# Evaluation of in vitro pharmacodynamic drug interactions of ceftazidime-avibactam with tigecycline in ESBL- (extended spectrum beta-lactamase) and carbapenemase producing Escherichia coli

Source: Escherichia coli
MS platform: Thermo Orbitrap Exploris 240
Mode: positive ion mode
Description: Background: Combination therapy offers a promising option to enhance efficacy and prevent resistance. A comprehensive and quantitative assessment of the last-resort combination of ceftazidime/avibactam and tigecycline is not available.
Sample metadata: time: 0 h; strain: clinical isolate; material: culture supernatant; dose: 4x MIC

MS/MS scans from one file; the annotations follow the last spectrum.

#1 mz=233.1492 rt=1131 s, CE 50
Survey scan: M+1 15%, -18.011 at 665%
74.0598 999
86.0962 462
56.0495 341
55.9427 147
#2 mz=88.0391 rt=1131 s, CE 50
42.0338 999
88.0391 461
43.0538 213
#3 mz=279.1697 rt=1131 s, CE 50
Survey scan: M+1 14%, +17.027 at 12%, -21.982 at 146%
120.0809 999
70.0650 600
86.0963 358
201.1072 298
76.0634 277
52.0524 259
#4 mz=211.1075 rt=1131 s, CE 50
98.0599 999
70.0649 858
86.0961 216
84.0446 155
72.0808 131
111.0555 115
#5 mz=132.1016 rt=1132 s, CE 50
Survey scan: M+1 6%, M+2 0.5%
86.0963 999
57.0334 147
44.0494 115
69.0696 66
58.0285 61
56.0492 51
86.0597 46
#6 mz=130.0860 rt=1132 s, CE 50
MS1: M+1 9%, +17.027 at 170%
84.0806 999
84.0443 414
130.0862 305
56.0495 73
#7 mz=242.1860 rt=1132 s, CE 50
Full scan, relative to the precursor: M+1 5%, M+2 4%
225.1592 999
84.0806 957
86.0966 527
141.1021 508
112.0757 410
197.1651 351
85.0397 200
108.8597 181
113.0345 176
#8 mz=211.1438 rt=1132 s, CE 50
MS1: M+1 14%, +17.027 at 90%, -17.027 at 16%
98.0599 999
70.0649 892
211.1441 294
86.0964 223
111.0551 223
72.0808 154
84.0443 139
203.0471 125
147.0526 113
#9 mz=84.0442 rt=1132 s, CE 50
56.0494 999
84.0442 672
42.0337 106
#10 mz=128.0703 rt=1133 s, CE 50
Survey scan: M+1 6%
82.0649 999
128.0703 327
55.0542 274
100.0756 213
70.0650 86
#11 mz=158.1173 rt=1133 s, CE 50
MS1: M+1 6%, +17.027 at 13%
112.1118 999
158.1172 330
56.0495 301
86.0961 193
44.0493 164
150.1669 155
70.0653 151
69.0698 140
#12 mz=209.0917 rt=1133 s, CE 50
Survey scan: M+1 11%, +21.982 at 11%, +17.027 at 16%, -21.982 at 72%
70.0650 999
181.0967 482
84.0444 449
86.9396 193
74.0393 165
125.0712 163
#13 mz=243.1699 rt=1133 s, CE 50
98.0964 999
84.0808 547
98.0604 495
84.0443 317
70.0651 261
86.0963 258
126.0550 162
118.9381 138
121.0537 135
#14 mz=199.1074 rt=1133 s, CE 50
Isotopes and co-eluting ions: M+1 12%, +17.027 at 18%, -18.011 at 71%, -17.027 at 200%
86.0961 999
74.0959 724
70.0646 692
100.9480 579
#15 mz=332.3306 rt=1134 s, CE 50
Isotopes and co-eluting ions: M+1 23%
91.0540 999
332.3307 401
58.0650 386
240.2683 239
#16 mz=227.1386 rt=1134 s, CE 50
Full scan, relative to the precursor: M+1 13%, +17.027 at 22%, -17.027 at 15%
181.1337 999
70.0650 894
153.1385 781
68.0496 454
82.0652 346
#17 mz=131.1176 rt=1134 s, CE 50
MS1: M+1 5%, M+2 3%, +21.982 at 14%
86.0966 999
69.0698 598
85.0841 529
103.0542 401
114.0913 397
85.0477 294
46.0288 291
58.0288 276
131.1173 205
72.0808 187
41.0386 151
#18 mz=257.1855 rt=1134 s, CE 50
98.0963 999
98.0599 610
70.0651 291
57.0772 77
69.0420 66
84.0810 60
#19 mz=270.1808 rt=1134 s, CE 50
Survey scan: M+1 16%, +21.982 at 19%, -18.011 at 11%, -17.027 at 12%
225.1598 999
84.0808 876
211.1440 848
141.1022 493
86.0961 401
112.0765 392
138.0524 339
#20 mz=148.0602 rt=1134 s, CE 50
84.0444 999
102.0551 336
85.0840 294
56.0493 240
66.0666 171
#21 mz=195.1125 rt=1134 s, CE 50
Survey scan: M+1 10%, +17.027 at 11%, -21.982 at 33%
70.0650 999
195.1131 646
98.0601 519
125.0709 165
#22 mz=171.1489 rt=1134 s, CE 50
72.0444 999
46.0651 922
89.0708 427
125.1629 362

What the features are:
1 (233.1492): Ion C10H21N2O4+, likely [M+H]+ of C10H20N2O4; structure open. Class: Carboxylic acids and derivatives. Confidence 0.99.
Peak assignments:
86.0962 C5H12N+
74.0598 C3H8NO+
56.0495 C3H6N+
Chance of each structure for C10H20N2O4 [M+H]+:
Threonylleucine, CC(C)CC(NC(=O)C(N)C(C)O)C(=O)O (0.11)
Thr-Ile, CCC(C)C(NC(=O)C(N)C(C)O)C(=O)O (0.05)
something else (0.84)
2 (88.0391): Ion formula C3H6NO2+; adduct and structure open.
Peak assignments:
88.0391 C3H6NO2+ (precursor)
42.0338 C2H4N+
Chance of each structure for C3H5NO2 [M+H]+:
Dehydroalanine, C=C(N)C(=O)O (0.11)
2-Oxazolidinone, O=C1NCCO1 (0.07)
something else (0.82)
3 (279.1697): Ion C15H23N2O3+, likely [M+H]+ of C15H22N2O3; structure open. Class: Carboxylic acids and derivatives. Confidence 0.94.
Peak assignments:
120.0809 C8H10N+
86.0963 C5H12N+
70.0650 C4H8N+
4 (211.1075): Ion formula C10H15N2O3+; adduct and structure open.
Peak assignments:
111.0555 C5H7N2O+
98.0599 C5H8NO+
86.0961 C5H12N+
84.0446 C4H6NO+
72.0808 C4H10N+
70.0649 C4H8N+
Chance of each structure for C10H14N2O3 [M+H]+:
Cyclic-Pro-hyp, O=C1C2CC(O)CN2C(=O)C2CCCN12 (0.10)
something else (0.90)
5 (132.1016): [M+H]+ of C6H13NO2. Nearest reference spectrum Leucine, CC(C)CC(N)C(=O)O; the fit is partial, so an isomer is as likely. Could also be Norleucine (CCCCC(N)C(=O)O). Class: Organic acids and derivatives / Carboxylic acids and derivatives.
Peak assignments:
86.0963 C5H12N+
69.0696 C5H9+
44.0494 C2H6N+
6 (130.0860): Ion formula C6H12NO2+; adduct and structure open. Class: Carboxylic acids and derivatives.
Peak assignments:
130.0862 C6H12NO2+ (precursor)
84.0806 C5H10N+
84.0443 C4H6NO+
56.0495 C3H6N+
7 (242.1860): Ion C12H24N3O2+, likely [M+H]+ of C12H23N3O2; structure open.
Peak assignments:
225.1592 C12H21N2O2+
197.1651 C11H21N2O+
141.1021 C7H13N2O+
113.0345 C4H5N2O2+
112.0757 C6H10NO+
86.0966 C5H12N+
85.0397 C3H5N2O+
84.0806 C5H10N+
Chance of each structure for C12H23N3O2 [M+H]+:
3-(4-aminobutyl)-6-(2-methylpropyl)piperazine-2,5-dione, CC(C)CC1NC(=O)C(CCCCN)NC1=O (0.34)
3-(4-aminobutyl)-6-[(2S)-butan-2-yl]piperazine-2,5-dione, CCC(C)C1NC(=O)C(CCCCN)NC1=O (in silico) (0.12)
something else (0.54)
8 (211.1438): Ion formula C11H19N2O2+; adduct and structure open. Class: Carboxylic acids and derivatives.
Peak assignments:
211.1441 C11H19N2O2+ (precursor)
111.0551 C5H7N2O+
98.0599 C5H8NO+
86.0964 C5H12N+
84.0443 C4H6NO+
72.0808 C4H10N+
70.0649 C4H8N+
9 (84.0442): Ion formula C4H6NO+; adduct and structure open. Confidence 1.00.
Peak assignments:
84.0442 C4H6NO+ (precursor)
56.0494 C3H6N+
42.0337 C2H4N+
10 (128.0703): Ion formula C6H10NO2+; adduct and structure open.
Peak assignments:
128.0703 C6H10NO2+ (precursor)
100.0756 C5H10NO+
82.0649 C5H8N+
70.0650 C4H8N+
55.0542 C4H7+
Chance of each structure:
O=C(O)C1=NCCCC1 as [M+H]+ (0.31)
Isoguvacine, O=C(O)C1=CCNCC1 as [M+H]+ (0.07)
O=C(O)C1CCC(O)CN1 as [M+H-H2O]+ (0.04)
4-Methylene-proline, C=C1CNC(C(=O)O)C1 as [M+H]+ (0.04)
something else (0.54)
11 (158.1173): Ion C8H16NO2+, likely [M+H]+ of C8H15NO2; structure open. Class: Carboxylic acids and derivatives.
Peak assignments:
158.1172 C8H16NO2+ (precursor)
112.1118 C7H14N+
86.0961 C5H12N+
70.0653 C4H8N+
69.0698 C5H9+
56.0495 C3H6N+
44.0493 C2H6N+
Chance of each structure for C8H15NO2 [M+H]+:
2-(ethenylamino)-4-methylpentanoic acid, C=CNC(CC(C)C)C(=O)O (0.19)
2-methyl-4-(2-methylpropyl)-1,3-oxazolidin-5-one, CC(C)CC1NC(C)OC1=O (0.09)
2-(pentylideneamino)propanoic acid, CCCCC=NC(C)C(=O)O (0.06)
C=CNC(C(=O)O)C(C)CC (in silico) (0.05)
something else (0.61)
12 (209.0917): Ion formula C10H13N2O3+; adduct and structure open. Class: Carboxylic acids and derivatives. Confidence 1.00.
Peak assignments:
181.0967 C9H13N2O2+
125.0712 C6H9N2O+
84.0444 C4H6NO+
70.0650 C4H8N+
Chance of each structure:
1,7-diazatricyclo[7.3.0.03,7]dodecane-2,6,8-trione, O=C1C2CCC(=O)N2C(=O)C2CCCN12 as [M+H]+ (0.21)
Cyclo(Pro-Glu), O=C(O)CCC1NC(=O)C2CCCN2C1=O as [M+H-H2O]+ (0.10)
PyroGlu-Pro, O=C1CCC(C(=O)N2CCCC2C(=O)O)N1 as [M+H-H2O]+ (0.06)
something else (0.63)
13 (243.1699): Ion formula C12H23N2O3+; adduct and structure open. Confidence 0.96.
Peak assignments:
126.0550 C6H8NO2+
98.0964 C6H12N+
98.0604 C5H8NO+
86.0963 C5H12N+
84.0808 C5H10N+
84.0443 C4H6NO+
70.0651 C4H8N+
14 (199.1074): Ion formula C9H15N2O3+; adduct and structure open. Confidence 0.98.
Peak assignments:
86.0961 C5H12N+
74.0959 C4H12N+
70.0646 C4H8N+
15 (332.3306): [M]+ of C23H42N: Benzyl-dimethyl-tetradecylammonium, CCCCCCCCCCCCCC[N+](C)(C)Cc1ccccc1, or an isomer much like it. Class: Benzene and substituted derivatives.
Peak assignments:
332.3307 C23H42N+ (precursor)
240.2683 C16H34N+
91.0540 C7H7+
58.0650 C3H8N+
Chance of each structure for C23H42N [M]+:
Benzyl-dimethyl-tetradecylammonium, CCCCCCCCCCCCCC[N+](C)(C)Cc1ccccc1 (0.97)
something else (0.03)
16 (227.1386): Ion C11H19N2O3+, likely [M+H]+ of C11H18N2O3; structure open. Class: Carboxylic acids and derivatives.
Peak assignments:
181.1337 C10H17N2O+
153.1385 C9H17N2+
82.0652 C5H8N+
70.0650 C4H8N+
68.0496 C4H6N+
17 (131.1176): Ion C6H15N2O+, likely [M+H]+ of C6H14N2O; structure open. Class: Carboxylic acids and derivatives. Confidence 0.97.
Peak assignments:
131.1173 C6H15N2O+ (precursor)
114.0913 C6H12NO+
86.0966 C5H12N+
72.0808 C4H10N+
69.0698 C5H9+
58.0288 C2H4NO+
46.0288 CH4NO+
41.0386 C3H5+
Chance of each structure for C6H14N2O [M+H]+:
N-(5-aminopentyl)formamide, NCCCCCNC=O (0.45)
something else (0.55)
18 (257.1855): Ion formula C13H25N2O3+; adduct and structure open. Confidence 0.97.
Peak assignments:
98.0963 C6H12N+
98.0599 C5H8NO+
84.0810 C5H10N+
70.0651 C4H8N+
19 (270.1808): Ion formula C13H24N3O3+; adduct and structure open. Class: Carboxylic acids and derivatives.
Peak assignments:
225.1598 C12H21N2O2+
211.1440 C11H19N2O2+
141.1022 C7H13N2O+
112.0765 C6H10NO+
86.0961 C5H12N+
84.0808 C5H10N+
20 (148.0602): Ion C5H10NO4+, likely [M+H]+ of C5H9NO4; structure open. Class: Carboxylic acids and derivatives. Confidence 0.91.
Peak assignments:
102.0551 C4H8NO2+
84.0444 C4H6NO+
56.0493 C3H6N+
Chance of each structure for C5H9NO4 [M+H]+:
glutamic acid, NC(CCC(=O)O)C(=O)O (0.48)
4-Hydroxyglutamate semialdehyde, NC(CC(O)C=O)C(=O)O (0.03)
4-amino-4-(dioxiran-3-yl)butanoic acid, NC(CCC(=O)O)C1OO1 (0.03)
something else (0.46)
21 (195.1125): Ion formula C10H15N2O2+; adduct and structure open. Confidence 0.99.
Peak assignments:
195.1131 C10H15N2O2+ (precursor)
125.0709 C6H9N2O+
98.0601 C5H8NO+
70.0650 C4H8N+
22 (171.1489): Ion C9H19N2O+, likely [M+H]+ of C9H18N2O; structure open. Class: Organic carbonic acids and derivatives. Confidence 0.90.
Peak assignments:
89.0708 C3H9N2O+
72.0444 C3H6NO+
46.0651 C2H8N+
Chance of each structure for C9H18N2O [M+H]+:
3-Cyclohexyl-1,1-dimethylurea, CN(C)C(=O)NC1CCCCC1 (0.15)
something else (0.85)
